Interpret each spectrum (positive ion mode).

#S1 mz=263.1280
95.086 [0.05] C7H11+
105.070 [0.04] C8H9+
107.086 [0.05] C8H11+
119.086 [0.05] C9H11+
133.065 [0.07] C9H9O+
157.102 [0.04] C12H13+
161.060 [0.04] C10H9O2+
161.096 [0.05] C11H13O+
175.112 [0.04] C12H15O+
179.071 [0.12] C10H11O3+
189.055 [0.25] C11H9O3+
203.107 [0.07] C13H15O2+
203.143 [0.04]
217.123 [0.07] C14H17O2+
227.143 [0.04]
245.118 [0.21] C15H17O3+
245.154 [0.12]
263.128 [1.00] C15H19O4+ precursor
Annotation: Ion formula C15H19O4+; adduct and structure open. Eluted at 430 s.

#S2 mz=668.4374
85.065 [0.06] C5H9O+
88.040 [0.30] C3H6NO2+
93.070 [0.06] C7H9+
107.086 [0.08] C8H11+
111.080 [0.07] C7H11O+
119.086 [0.08] C9H11+
121.101 [0.11]
133.101 [0.06] C10H13+
135.081 [0.05] C9H11O+
135.117 [0.05] C10H15+
137.096 [0.05] C9H13O+
155.107 [0.09] C9H15O2+
175.149 [0.06] C13H19+
280.192 [0.06] C16H26NO3+
298.202 [0.12] C16H28NO4+
632.426 [0.05]
650.429 [0.15] C36H60NO9+
668.438 [1.00] C36H62NO10+ precursor
Annotation: Ion formula C36H62NO10+; adduct and structure open. Eluted at 430 s.

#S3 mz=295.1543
95.049 [0.54] C6H7O+
95.086 [0.26] C7H11+
97.065 [0.29] C6H9O+
107.086 [0.30] C8H11+
109.065 [0.26] C7H9O+
153.091 [0.27] C9H13O2+
155.107 [0.61] C9H15O2+
177.091 [0.40] C11H13O2+
191.107 [0.48] C12H15O2+
193.086 [0.42] C11H13O3+
231.138 [0.30] C15H19O2+
235.133 [0.32] C14H19O3+
237.112 [0.84] C13H17O4+
242.118 [0.27]
249.149 [1.00] C15H21O3+
259.142 [0.37]
277.144 [0.48] C16H21O4+
295.155 [0.49] C16H23O5+ precursor
Annotation: C16H23O5+; most likely C16H22O5 as [M+H]+. No structure assigned. Eluted at 430 s.

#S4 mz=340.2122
111.080 [0.09] C7H11O+
135.117 [0.15] C10H15+
151.112 [0.16] C10H15O+
159.117 [0.10] C12H15+
173.096 [0.33] C12H13O+
179.119 [0.13]
205.123 [0.09] C13H17O2+
245.154 [0.22] C16H21O2+
247.133 [0.13] C15H19O3+
259.169 [0.19] C17H23O2+
269.154 [0.12] C18H21O2+
277.143 [0.12] C16H21O4+
287.164 [0.43] C18H23O3+
305.138 [0.18]
305.174 [1.00] C18H25O4+
323.148 [0.20]
323.185 [0.30] C18H27O5+
340.209 [0.12] C18H30NO5+ precursor
Annotation: C18H30NO5+; most likely C18H26O5 as [M+NH4]+. No structure assigned. Eluted at 431 s.

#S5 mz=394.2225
81.070 [0.14] C6H9+
109.065 [0.11] C7H9O+
137.060 [0.17] C8H9O2+
155.071 [0.09] C8H11O3+
190.159 [1.00] C13H20N+
269.154 [0.10] C18H21O2+
313.144 [0.09] C19H21O4+
313.180 [0.13] C20H25O3+
331.154 [0.17] C19H23O5+
331.191 [0.13] C20H27O4+
333.134 [0.08]
341.138 [0.10]
341.175 [0.14] C21H25O4+
347.149 [0.11]
359.149 [0.49]
359.187 [0.26] C21H27O5+
377.159 [0.34]
377.198 [0.22]
Annotation: Ion formula C21H32NO6+; adduct and structure open. Eluted at 431 s.

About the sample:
Source given for the study: Ocean Environmental Samples
Instrument: Q Exactive
Study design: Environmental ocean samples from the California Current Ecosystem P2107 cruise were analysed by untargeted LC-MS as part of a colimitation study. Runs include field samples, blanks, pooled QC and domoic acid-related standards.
Run details: method: Q Exactive
Study: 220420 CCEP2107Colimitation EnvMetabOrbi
